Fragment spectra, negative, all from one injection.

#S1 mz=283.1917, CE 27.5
strong (>30%): 283.1916 [precursor] 137.0973 [C9H13O-]
medium (5-30%): 207.1754 [C14H23O- (C2H4O3 lost)] 251.1647 [C15H23O3- (CH4O lost)]
weak (<5%): 59.0137 [C2H3O2-] 205.1594 [C14H21O- (C2H6O3 lost)] 265.1815 [C16H25O3- (H2O lost)] 197.9031 138.1009 61.9882 99.0993 206.8873 95.0497
Annotation?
Likely formula C16H28O4 ([M-H]-, ion C16H27O4-).

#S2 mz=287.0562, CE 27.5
strong (>30%): 125.0245 [C6H5O3-] 259.0611 [C14H11O5- (CO lost)] 287.0563 [precursor]
medium (5-30%): 57.0345 [C3H5O-] 177.0557 243.0659 [C14H11O4- (CO2 lost)] 83.0139 [C4H3O2-] 151.0037 65.0033 [C4HO-] 201.0560 [C12H9O3- (C3H2O3 lost)] 152.0117 107.0139 178.9986 173.0607 [C11H9O2-] 215.0715 [C13H11O3- (C2O3 lost)]
weak (<5%): 63.0239 [C5H3-] 81.0347 [C5H5O-] 133.0297 [C8H5O2-]
Annotation?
Neutral formula C15H12O6 ([M-H]-); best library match Dihydrokaempferol, SMILES O=C1c2c(O)cc(O)cc2OC(c2ccc(O)cc2)C1O. Ambiguous: Maesopsin (O=C1c2c(O)cc(O)cc2OC1(O)Cc1ccc(O)cc1) fits too.

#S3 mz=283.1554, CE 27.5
strong (>30%): 283.1553 [precursor]
medium (5-30%): 221.1548 [C14H21O2- (CH2O3 lost)]
weak (<5%): 237.1498 [C14H21O3- (CH2O2 lost)] 203.1438 [C14H19O- (CH4O4 lost)] 265.1441 [C15H21O4- (H2O lost)] 191.1444 [C13H19O- (C2H4O4 lost)] 222.1585 239.1653 [C14H23O3- (CO2 lost)] 193.1600 [C13H21O- (C2H2O4 lost)] 84.0216 181.1238 219.1392 [C14H19O2- (CH2O2 + H2O lost)] 59.0137 73.0297 109.0660 163.1128
What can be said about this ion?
Level 3: related to the [M-H]- ion of 1,9b-dihydroxy-6,6,9a-trimethyl-1,5,5a,7,8,9-hexahydrobenzo[e][2]benzofuran-3-one, CC1(C)CCCC2(C)C1CC=C1C(=O)OC(O)C12O, with +H2O (+18.0106 Da). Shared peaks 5, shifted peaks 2. That gives C15H23O5-. Most simply water added: a hydrated form, or a less dehydrated ion of the same compound, position undetermined. The formula is firmer than the structure. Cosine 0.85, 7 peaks.

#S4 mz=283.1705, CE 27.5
strong (>30%): 107.0504 [C7H7O-] 163.1130 [C11H15O-] 283.1705 [precursor]
weak (<5%): 164.1162 108.0538 255.0299
What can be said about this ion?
The ion is C19H23O2-.

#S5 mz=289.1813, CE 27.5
strong (>30%): 289.1811 [precursor]
medium (5-30%): 109.0660 [C7H9O-] 245.1911 [C17H25O- (CO2 lost)]
weak (<5%): 145.0661 [C10H9O-] 287.1658 111.0818 [C7H11O-] 167.1082 [C10H15O2-] 143.1080 [C8H15O2-] 59.0137 [C2H3O2-] 123.0816 [C8H11O-] 149.0974 [C10H13O-] 271.1712 [C18H23O2- (H2O lost)] 80.0267 [C5H4O-•] 179.1079 [C11H15O2-] 95.0503 [C6H7O-] 151.1130 [C10H15O-] 137.0972 [C9H13O-] 106.0425 [C7H6O-•]
Identity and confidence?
The ion is C18H25O3-.

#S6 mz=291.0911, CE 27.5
strong (>30%): 291.0910 [precursor] 80.9652 [HO3S-]
medium (5-30%): 79.9574 172.9914 [C6H5O4S-] 188.0150 [C7H8O4S-•]
weak (<5%): 276.0673 63.9624
Which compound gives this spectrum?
Likely formula C12H20O6S ([M-H]-, ion C12H19O6S-).

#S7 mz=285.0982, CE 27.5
strong (>30%): 89.0245 [C3H5O3-] 59.0138 [C2H3O2-] 71.0138 [C3H3O2-] 119.0352 [C4H7O4-]
medium (5-30%): 113.0245 [C5H5O3-] 101.0244 [C4H5O3-] 179.0561 [C6H11O6-] 161.0457 [C6H9O5-] 58.0058 85.0297 [C4H5O2-]
weak (<5%): 57.0344 [C3H5O-] 143.0347 [C6H7O4-] 131.0349 241.1113 73.0292 57.9432 238.1737 188.9044
Identity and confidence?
Likely formula C13H18O7 ([M-H]-, ion C13H17O7-).
Structure candidates for C13H18O7 [M-H]-, most likely first: 2-hydroxybenzyl beta-d-glucopyranoside, OCC1OC(OCc2ccccc2O)C(O)C(O)C1O 0.19; OCC1OC(OCc2ccc(O)cc2)C(O)C(O)C1O 0.03; not listed 0.78

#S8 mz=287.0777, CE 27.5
strong (>30%): 125.0246 [C6H5O3-] 71.0138 [C3H3O2-]
medium (5-30%): 85.0295 [C4H5O2-] 113.0247 [C5H5O3-] 101.0245 [C4H5O3-] 97.0295 [C5H5O2-] 73.0296 [C3H5O2-] 161.0460 [C6H9O5-] 59.0138 [C2H3O2-] 99.0089 [C4H3O3-] 69.0345 [C4H5O-] 57.0345 [C3H5O-] 95.0140 [C5H3O2-] 83.0140 [C4H3O2-]
weak (<5%): 137.0246 [C7H5O3-] 55.0188 [C3H3O-] 126.0277 154.9806
Annotation?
Likely formula C12H16O8 ([M-H]-, ion C12H15O8-).

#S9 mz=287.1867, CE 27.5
strong (>30%): 287.1866 [precursor] 73.0295 [C3H5O2-]
medium (5-30%): 213.1498 [C12H21O3- (C3H6O2 lost)] 68.9913 243.1968 [C14H27O3- (CO2 lost)] 71.0138 [C3H3O2-]
weak (<5%): 57.0345 [C3H5O-] 145.0872 [C7H13O3-] 169.1243 [C10H17O2-] 241.1807 [C14H25O3- (CH2O2 lost)] 155.1080 [C9H15O2-] 227.1654 [C13H23O3- (C2H4O2 lost)] 83.0502 [C5H7O-] 59.0137 [C2H3O2-] 125.0244 [C6H5O3-] 87.0452 [C4H7O2-] 243.0661 167.1441
What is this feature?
The ion is C15H27O5-.

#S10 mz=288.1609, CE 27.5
strong (>30%): 288.1607 [precursor] 136.0406 [C7H6NO2-] 134.0249 [C7H4NO2-]
medium (5-30%): 135.0330 [C7H5NO2-•] 109.0297 [C6H5O2-]
weak (<5%): 176.0355 [C9H6NO3-] 108.0456 [C6H6NO-] 93.0346 [C6H5O-] 137.0250 81.0346 92.0507 149.0480 148.0407 137.0438
Best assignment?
Likely formula C17H23NO3 ([M-H]-, ion C17H22NO3-).

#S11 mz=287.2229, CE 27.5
strong (>30%): 287.2229 [precursor]
weak (<5%): 269.2123 [C16H29O3- (H2O lost)] 99.0817 [C6H11O-] 141.1288 [C9H17O-] 285.2066 59.0137 [C2H3O2-] 125.0244 241.2167 78.9587 121.0298 129.0927 [C7H13O2-] 261.1477 149.0968 [C10H13O-] 161.0980
What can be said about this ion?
The ion is C16H31O4-.

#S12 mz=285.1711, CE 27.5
strong (>30%): 285.1709 [precursor]
medium (5-30%): 57.0345 [C3H5O-] 239.1655 [C14H23O3- (CH2O2 lost)] 123.0817 [C8H11O-]
weak (<5%): 201.1285 [C14H17O- (CH8O4 lost)] 219.1391 [C14H19O2- (CH6O3 lost)] 165.1286 [C11H17O-] 203.1441 [C14H19O- (CH6O4 lost)] 221.1553 [C14H21O2- (CH2O2 + H2O lost)] 267.1602 [C15H23O4- (H2O lost)] 87.0451 [C4H7O2-] 256.0329 69.0345 [C4H5O-] 84.0216 239.1418
Annotation?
The ion is C15H25O5-.

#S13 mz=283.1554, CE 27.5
strong (>30%): 73.0295 [C3H5O2-] 239.1655 [C14H23O3- (CO2 lost)] 283.1554 [precursor]
medium (5-30%): 223.1341 [C13H19O3- (C2H4O2 lost)] 59.0138 [C2H3O2-] 71.0502 [C4H7O-] 69.0181 221.1555 [C14H21O2- (CH2O3 lost)] 57.0345 [C3H5O-] 265.1449 [C15H21O4- (H2O lost)] 83.0505 [C5H7O-] 137.0974 [C9H13O-]
weak (<5%): 240.1690 55.0187 203.1439 85.0296
Which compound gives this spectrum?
The ion is C15H23O5-.

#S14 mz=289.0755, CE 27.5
strong (>30%): 289.0754 [precursor] 79.9574
medium (5-30%): 80.9652 [HO3S-] 172.9915 [C6H5O4S-] 188.0150 [C7H8O4S-•]
weak (<5%): 271.0652 [C12H15O5S- (H2O lost)] 209.1183 [C12H17O3- (SO3 lost)] 96.9603 [HO4S-] 69.0755 63.9622 59.0136 71.0500 109.0295 245.0828 69.0713
Best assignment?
Likely formula C12H18O6S ([M-H]-, ion C12H17O6S-).

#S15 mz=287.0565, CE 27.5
strong (>30%): 287.0564 [precursor] 137.0245 [C7H5O3-] 125.0246 [C6H5O3-] 259.0611 [C14H11O5- (CO lost)] 175.0402 [C10H7O3-] 201.0556 [C12H9O3- (C3H2O3 lost)] 109.0296 [C6H5O2-] 149.0246 [C8H5O3-] 121.0295 [C7H5O2-]
medium (5-30%): 165.0195 [C8H5O4-] 159.0453 [C10H7O2-] 161.0245 [C9H5O3-] 219.0664 243.0659 [C14H11O4- (CO2 lost)] 173.0606 [C11H9O2-] 217.0504 [C12H9O4- (C3H2O2 lost)] 203.0356 [C11H7O4- (C4H4O2 lost)] 83.0138 [C4H3O2-]
What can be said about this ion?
The ion is C15H11O6-.

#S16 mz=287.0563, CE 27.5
strong (>30%): 125.0246 [C6H5O3-] 259.0612 [C14H11O5- (CO lost)] 287.0564 [precursor]
medium (5-30%): 57.0345 [C3H5O-] 177.0558 243.0664 [C14H11O4- (CO2 lost)] 151.0038 83.0140 [C4H3O2-] 201.0558 [C12H9O3- (C3H2O3 lost)] 152.0116 65.0033 [C4HO-] 178.9987 107.0140 173.0609 [C11H9O2-] 215.0714 [C13H11O3- (C2O3 lost)]
weak (<5%): 63.0241 [C5H3-] 260.0644 81.0346 [C5H5O-]
Best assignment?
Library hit: Dihydrokaempferol; C15H12O6; [M-H]-; O=C1c2c(O)cc(O)cc2OC(c2ccc(O)cc2)C1O. Could also be Maesopsin (O=C1c2c(O)cc(O)cc2OC1(O)Cc1ccc(O)cc1).

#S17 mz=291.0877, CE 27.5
strong (>30%): 119.0504 [C8H7O-] 163.0402 [C9H7O3-]
medium (5-30%): 291.0882 [precursor] 145.0295 [C9H5O2-]
weak (<5%): 120.0536 164.0435 80.9652 117.0348
What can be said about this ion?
Likely formula C15H16O6 ([M-H]-, ion C15H15O6-).
Structure candidates for C15H16O6 [M-H]-, most likely first: O=C(C=Cc1ccc(O)cc1)OC1C(O)C=CC(O)C1O (in silico) 0.06; O=C(C=Cc1ccc(O)cc1)OC1C=CC(O)C(O)C1O (in silico) 0.04; not listed 0.90

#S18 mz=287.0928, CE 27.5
strong (>30%): 121.0296 [C7H5O2-] 287.0927 [precursor] 228.0792 [C14H12O3-•] 243.1026 [C15H15O3- (CO2 lost)]
weak (<5%): 93.0347 122.0388 107.0505 137.0245 108.0219 154.0273 229.0824 69.0992
Identity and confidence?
Likely formula C16H16O5 ([M-H]-, ion C16H15O5-).

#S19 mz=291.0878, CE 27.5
strong (>30%): 119.0504 [C8H7O-] 163.0403 [C9H7O3-]
medium (5-30%): 145.0297 [C9H5O2-] 291.0877 [precursor] 117.0347 [C8H5O-]
weak (<5%): 120.0538 164.0436 85.0297
Which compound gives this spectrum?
Likely formula C15H16O6 ([M-H]-, ion C15H15O6-).
Structure candidates for C15H16O6 [M-H]-, most likely first: O=C(C=Cc1ccc(O)cc1)OC1C(O)C=CC(O)C1O (in silico) 0.06; O=C(C=Cc1ccc(O)cc1)OC1C=CC(O)C(O)C1O (in silico) 0.04; not listed 0.90

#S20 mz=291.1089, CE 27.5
strong (>30%): 59.0138 [C2H3O2-] 71.0139 [C3H3O2-] 89.0245 [C3H5O3-] 101.0245 [C4H5O3-] 85.0296 [C4H5O2-] 113.0245 [C5H5O3-]
medium (5-30%): 119.0503 [C8H7O-] 291.1094 [precursor] 163.0403 [C9H7O3-] 119.0353 [C4H7O4-] 73.0295 [C3H5O2-] 161.0459 [C6H9O5-] 247.1184 [C11H19O6- (CO2 lost)] 83.0139 [C4H3O2-] 69.0914 145.0292 [C9H5O2-] 99.0089 [C4H3O3-] 111.0453 [C6H7O2-]
Identity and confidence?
Likely formula C12H20O8 ([M-H]-, ion C12H19O8-).
Structure candidates for C12H20O8 [M-H]-, most likely first: CC(=CCCOC1OC(CO)C(O)C(O)C1O)C(=O)O 0.06; O=C(O)CC=CCCOC1OC(CO)C(O)C(O)C1O (in silico) 0.04; not listed 0.90

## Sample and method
Species named by the depositors: Schisandra chinensis
Acquired on: Q Exactive
Study: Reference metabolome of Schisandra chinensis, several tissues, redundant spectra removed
